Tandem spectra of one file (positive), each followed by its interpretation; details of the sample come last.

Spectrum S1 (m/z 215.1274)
55.0544 / 20.3 C4H7+
57.0336 / 13.5 C3H5O+
57.0701 / 24.3 C4H9+
67.0543 / 41.9 C5H7+
69.0699 / 14.5 C5H9+
79.0541 / 13.7 C6H7+
81.0698 / 42.5 C6H9+
91.0540 / 16.8 C7H7+
95.0854 / 100.0 C7H11+
105.0697 / 19.5 C8H9+
119.0854 / 14.2 C9H11+
131.0853 / 15.6 C10H11+
133.1010 / 13.7 C10H13+
159.1165 / 16.1
Annotation: Likely formula C11H18O4 ([M+H]+, ion C11H19O4+). Estimated probability 0.78. tR 0.1 min.

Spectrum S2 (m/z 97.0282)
53.0025 / 2.0 C3HO+
55.0180 / 1.4 C3H3O+
55.0545 / 13.1
69.0335 / 19.5 C4H5O+
69.0699 / 2.1
71.0126 / 1.2 C3H3O2+
79.0178 / 1.2 C5H3O+
79.0541 / 2.4
80.0130 / 1.0
97.0283 / 100.0 C5H5O2+ precursor
Annotation: Ion formula C5H5O2+; adduct and structure open. May be an in-source fragment. Estimated probability 1.00. tR 0.2 min.

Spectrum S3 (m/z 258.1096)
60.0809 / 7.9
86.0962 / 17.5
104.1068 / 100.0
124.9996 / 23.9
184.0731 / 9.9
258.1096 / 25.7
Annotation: No confident match or formula. tR 0.3 min.

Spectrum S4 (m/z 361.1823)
60.0445 / 18.6 C2H6NO+
60.0558 / 6.7
70.0651 / 44.6 C4H8N+
72.0807 / 4.5 C4H10N+
100.0504 / 11.2 C3H6N3O+
102.0548 / 4.4 C4H8NO2+
112.0391 / 11.3 C5H6NO2+
112.0867 / 10.1 C5H10N3+
115.0864 / 9.6 C5H11N2O+
116.0704 / 17.5 C5H10NO2+
158.0921 / 23.5 C6H12N3O2+
175.1187 / 12.5 C6H15N4O2+
215.1136 / 8.6 C8H15N4O3+
361.1819 / 100.0 C13H25N6O6+ precursor
Annotation: Likely formula C13H24N6O6 ([M+H]+, ion C13H25N6O6+). Class: Polypeptides. Estimated probability 0.99. tR 0.4 min.

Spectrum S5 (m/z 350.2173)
70.0651 / 48.7 C4H8N+
71.0604 / 4.9
72.0807 / 9.5 C4H10N+
84.0807 / 7.0
86.0963 / 7.5
88.0868 / 8.1 C3H10N3+
115.0864 / 6.0 C5H11N2O+
116.0704 / 12.8 C5H10NO2+
120.0806 / 60.1 C8H10N+
158.0922 / 5.3 C6H12N3O2+
190.0972 / 8.2 C10H12N3O+
203.1500 / 19.4 C8H19N4O2+
218.1285 / 5.1 C12H16N3O+
350.2178 / 100.0 C17H28N5O3+ precursor
Annotation: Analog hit: 2-(2-amino-3-phenylpropanamido)-5-carbamimidamidopentanoic acid | NC(N)=NCCCC(NC(=O)C(N)Cc1ccccc1)C(=O)O | [M+H]+ | delta +28.0313 | +C2H4. So [M+H]+ of C17H27N5O3. The formula is firmer than the structure. tR 0.5 min.

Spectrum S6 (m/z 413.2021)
70.0650 / 100.0 C4H8N+
187.1073 / 54.4 C8H15N2O3+
199.1073 / 8.5 C9H15N2O3+
227.1020 / 8.2 C10H15N2O4+
413.2010 / 4.2 C18H29N4O7+ precursor
Annotation: Likely formula C18H28N4O7 ([M+H]+, ion C18H29N4O7+). Class: Polypeptides. Estimated probability 0.98. tR 0.6 min.
Structure candidates for C18H28N4O7 [M+H]+, most likely first: CC(NC(=O)C1CCCN1C(=O)C(CCC(=O)O)NC(=O)C1CCCN1)C(=O)O (in silico): 20%; not listed: 80%

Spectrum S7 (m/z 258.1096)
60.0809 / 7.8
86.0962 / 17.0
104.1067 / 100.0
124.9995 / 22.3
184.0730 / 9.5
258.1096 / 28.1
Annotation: No annotation. tR 0.6 min.

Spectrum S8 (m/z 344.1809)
70.0651 / 100.0 C4H8N+
72.0807 / 12.0 C4H10N+
84.0443 / 6.0 C4H6NO+
84.0807 / 9.2 C5H10N+
86.0963 / 15.3 C5H12N+
116.0705 / 5.7 C5H10NO2+
129.1023 / 4.8 C6H13N2O+
183.1492 / 5.1 C10H19N2O+
211.1436 / 4.5 C11H19N2O2+
213.0867 / 9.1 C9H13N2O4+
344.1799 / 11.7 C15H26N3O6+ precursor
Annotation: Likely formula C15H25N3O6 ([M+H]+, ion C15H26N3O6+). Class: Carboxylic acids and derivatives. Estimated probability 0.95. tR 0.8 min.
Structure candidates for C15H25N3O6 [M+H]+, most likely first: Glu-Val-Pro, CC(C)C(NC(=O)C(N)CCC(=O)O)C(=O)N1CCCC1C(=O)O: 50%; Val-Glu-Pro, CC(C)C(N)C(=O)NC(CCC(=O)O)C(=O)N1CCCC1C(=O)O: 4%; Pro-Glu-Val, CC(C)C(NC(=O)C(CCC(=O)O)NC(=O)C1CCCN1)C(=O)O: 4%; not listed: 42%

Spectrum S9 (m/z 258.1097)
60.0810 / 6.9 C3H10N+
70.0651 / 12.9 C4H8N+
72.0807 / 17.6 C4H10N+
84.0807 / 7.1 C5H10N+
86.0963 / 26.2 C5H12N+
104.1068 / 100.0 C5H14NO+
124.9996 / 20.0 C4H6KO2+
143.1176 / 5.4
184.0731 / 9.8 C7H15KNO2+
258.1098 / 32.9 C10H21KNO4+ precursor
Annotation: Formula C10H21NO4 ([M+K]+), rings plus double bonds: 1. No structure assigned. tR 1.3 min.

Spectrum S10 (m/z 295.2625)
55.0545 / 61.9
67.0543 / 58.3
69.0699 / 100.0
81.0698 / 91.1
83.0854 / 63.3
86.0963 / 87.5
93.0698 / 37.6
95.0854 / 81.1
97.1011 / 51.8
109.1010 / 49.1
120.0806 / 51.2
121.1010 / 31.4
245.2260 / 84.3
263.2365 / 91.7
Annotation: Unknown. tR 1.3 min.

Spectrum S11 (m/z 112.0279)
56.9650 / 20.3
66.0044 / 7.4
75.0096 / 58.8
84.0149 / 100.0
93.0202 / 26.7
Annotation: No annotation. tR 1.5 min.

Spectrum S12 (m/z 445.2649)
70.0651 / 11.5 C4H8N+
72.0807 / 8.5 C4H10N+
84.0442 / 15.2 C4H6NO+
84.0806 / 4.4 C5H10N+
86.0962 / 100.0 C5H12N+
102.0547 / 27.9 C4H8NO2+
132.1017 / 5.8 C6H14NO2+
155.0811 / 8.5 C7H11N2O2+
173.0917 / 23.3 C7H13N2O3+
201.0866 / 31.1 C8H13N2O4+
245.1855 / 31.6 C12H25N2O3+
314.1703 / 13.3 C14H24N3O5+
Annotation: Likely formula C20H36N4O7 ([M+H]+, ion C20H37N4O7+). Class: Polypeptides. Estimated probability 1.00. tR 2.3 min.

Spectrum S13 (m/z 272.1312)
70.0651 / 6.6 C4H8N+
81.0698 / 9.6 C6H9+
85.0283 / 27.5 C4H5O2+
91.0541 / 16.6 C7H7+
93.0698 / 100.0 C7H9+
105.0697 / 11.2 C8H9+
107.0853 / 17.9 C8H11+
109.1010 / 10.0 C8H13+
125.0418 / 12.4 C7H9S+
125.0958 / 6.2 C8H13O+
132.0112 / 8.9 C4H6NO2S+
133.1010 / 42.3 C10H13+
151.1116 / 16.0 C10H15O+
272.1312 / 84.5 C13H22NO3S+ precursor
Annotation: Ion formula probably C13H22NO3S+. This ion alone may not settle the call. Estimated probability 0.81. tR 2.3 min.

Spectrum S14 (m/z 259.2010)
69.0698 / 4.2 C5H9+
86.0962 / 100.0 C5H12N+
146.1173 / 31.6 C7H16NO2+
259.2011 / 10.1 C13H27N2O3+ precursor
Annotation: Likely formula C13H26N2O3 ([M+H]+, ion C13H27N2O3+). Class: Carboxylic acids and derivatives. Estimated probability 0.98. tR 2.4 min.

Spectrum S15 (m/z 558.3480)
70.0651 / 29.8 C4H8N+
72.0807 / 8.5 C4H10N+
84.0443 / 14.4 C4H6NO+
84.0807 / 11.9 C5H10N+
86.0963 / 100.0 C5H12N+
102.0548 / 14.1 C4H8NO2+
110.0711 / 6.9 C5H8N3+
129.1019 / 6.1 C6H13N2O+
132.1017 / 6.9 C6H14NO2+
157.1333 / 21.1 C8H17N2O+
185.1282 / 23.9 C9H17N2O2+
215.1386 / 7.4 C10H19N2O3+
314.1704 / 23.4 C14H24N3O5+
427.2548 / 9.7 C20H35N4O6+
Annotation: Likely formula C26H47N5O8 ([M+H]+, ion C26H48N5O8+). Class: Carboxylic acids and derivatives. Estimated probability 0.99. tR 2.4 min.

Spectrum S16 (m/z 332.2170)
60.0446 / 12.8 C2H6NO+
60.0809 / 12.5 C3H10N+
72.0807 / 84.3 C4H10N+
74.0600 / 38.6 C3H8NO+
85.0283 / 100.0 C4H5O2+
86.0963 / 96.1 C5H12N+
128.1067 / 23.6 C7H14NO+
132.1016 / 16.7 C6H14NO2+
160.0756 / 13.7 C10H10NO+
173.1282 / 99.3 C8H17N2O2+
201.1232 / 73.9 C9H17N2O3+
202.0857 / 21.7
219.1130 / 15.4 C12H15N2O2+
233.1493 / 29.0 C10H21N2O4+
Annotation: Likely formula C15H29N3O5 ([M+H]+, ion C15H30N3O5+). Class: Carboxylic acids and derivatives. Estimated probability 0.91. tR 2.4 min.
Structure candidates for C15H29N3O5 [M+H]+, most likely first: Ser-Ile-Ile, CCC(C)C(NC(=O)C(NC(=O)C(N)CO)C(C)CC)C(=O)O: 6%; Ser-Leu-Leu, CC(C)CC(NC(=O)C(CC(C)C)NC(=O)C(N)CO)C(=O)O: 5%; Ser-Leu-Ile, CCC(C)C(NC(=O)C(CC(C)C)NC(=O)C(N)CO)C(=O)O: 4%; not listed: 85%

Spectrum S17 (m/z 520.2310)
70.0652 / 31.9 C4H8N+
76.0215 / 89.8 C2H6NS+
84.0444 / 25.4 C4H6NO+
86.0963 / 44.7 C5H12N+
93.0698 / 22.7 C7H9+
135.1167 / 32.5 C10H15+
162.0218 / 39.7 C5H8NO3S+
179.0483 / 55.0
181.1218 / 31.8 C11H17O2+
213.0943 / 59.8 C11H17O2S+
245.1202 / 40.8 C12H21O3S+
373.1784 / 100.0 C17H29N2O5S+
391.1892 / 57.9 C17H31N2O6S+
445.1987 / 32.8 C20H33N2O7S+
Annotation: Likely formula C22H37N3O9S ([M+H]+, ion C22H38N3O9S+). Class: Carboxylic acids and derivatives. Estimated probability 0.95. tR 2.4 min.

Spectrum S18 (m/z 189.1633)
55.0545 / 9.9 C4H7+
67.0542 / 11.4 C5H7+
72.0807 / 22.9
79.0541 / 13.8 C6H7+
81.0698 / 8.6 C6H9+
91.0541 / 79.1 C7H7+
93.0698 / 9.9 C7H9+
95.0854 / 9.8 C7H11+
105.0697 / 69.3 C8H9+
117.0697 / 8.1 C9H9+
119.0853 / 100.0 C9H11+
133.1010 / 47.3 C10H13+
147.1166 / 11.2 C11H15+
189.1635 / 73.1 C14H21+ precursor
Annotation: Ion formula C14H21+; adduct and structure open. Estimated probability 1.00. tR 2.5 min.

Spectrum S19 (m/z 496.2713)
93.0697 / 6.9 C7H9+
95.0854 / 7.5 C7H11+
105.0697 / 8.3 C8H9+
108.0112 / 6.3 C2H6NO2S+
126.0217 / 100.0 C2H8NO3S+
145.1009 / 7.0 C11H13+
157.1008 / 6.8 C12H13+
159.1165 / 8.6 C12H15+
335.2362 / 18.0 C24H31O+
353.2467 / 13.2 C24H33O2+
371.2573 / 6.4 C24H35O3+
460.2504 / 14.1 C26H38NO4S+
478.2613 / 16.5 C26H40NO5S+
496.2719 / 10.4 C26H42NO6S+ precursor
Annotation: Likely formula C26H41NO6S ([M+H]+, ion C26H42NO6S+). Class: Steroids and steroid derivatives. Estimated probability 0.84. tR 2.5 min.

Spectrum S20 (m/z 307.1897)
67.0543 / 5.5 C5H7+
81.0698 / 5.3 C6H9+
95.0854 / 10.1 C7H11+
123.0802 / 9.8 C8H11O+
151.0751 / 100.0 C9H11O2+
163.0752 / 4.2 C10H11O2+
177.0907 / 4.8 C11H13O2+
191.1064 / 16.8 C12H15O2+
203.1065 / 4.8 C13H15O2+
271.1686 / 7.9 C18H23O2+
289.1797 / 12.4 C18H25O3+
Annotation: Ion formula C18H27O4+; adduct and structure open. Estimated probability 1.00. tR 2.6 min.

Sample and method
Sample origin: Mus musculus
Mass spectrometer: Q Exactive
Time: 12 days
Method: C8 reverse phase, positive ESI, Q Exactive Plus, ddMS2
Health: Chagas disease (infected)
Stomach position: left
Material: stomach tissue
Dataset: Mice GIMap Stomach Positive
MassIVE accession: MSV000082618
